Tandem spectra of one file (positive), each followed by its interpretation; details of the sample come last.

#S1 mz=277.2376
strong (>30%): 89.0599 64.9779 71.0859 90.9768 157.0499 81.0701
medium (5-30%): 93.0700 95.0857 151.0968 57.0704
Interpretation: Peaks explained: 93.0700 C7H9+, 81.0701 C6H9+, 71.0859 C5H11+. C15H33O4+; most likely C15H32O4 as [M+H]+. No structure assigned. (p = 0.98). Retention 303 s.
Possible structures for C15H32O4 [M+H]+ (probability): 2-[2-(2-nonoxyethoxy)ethoxy]ethanol, CCCCCCCCCOCCOCCOCCO (0.16) | other (0.84)

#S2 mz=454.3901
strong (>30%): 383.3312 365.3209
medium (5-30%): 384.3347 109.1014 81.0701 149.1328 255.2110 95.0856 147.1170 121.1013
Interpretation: Peaks explained: 383.3312 C27H43O+, 365.3209 C27H41+, 109.1014 C8H13+, 81.0701 C6H9+. C27H52NO4+; most likely C27H48O4 as [M+NH4]+. No structure assigned. Class: Steroids and steroid derivatives. (p = 0.95). Retention 302 s.

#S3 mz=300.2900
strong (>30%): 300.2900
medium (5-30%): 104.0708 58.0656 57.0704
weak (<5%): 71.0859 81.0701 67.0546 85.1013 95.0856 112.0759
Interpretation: Assigned ions: 104.0708 C4H10NO2+, 71.0859 C5H11+, 58.0656 C3H8N+, 57.0704 C4H9+. Ion formula C18H38NO2+; adduct and structure open. (p = 1.00). Retention 301 s.

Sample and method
Source: Homo sapiens
Acquired on: Q Exactive
Preparation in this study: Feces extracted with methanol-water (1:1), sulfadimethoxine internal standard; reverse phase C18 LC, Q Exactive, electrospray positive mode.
Extract: methanol-water (1:1)
Material form: aqueous
Treatment: vegan diet
Material: feces
Method: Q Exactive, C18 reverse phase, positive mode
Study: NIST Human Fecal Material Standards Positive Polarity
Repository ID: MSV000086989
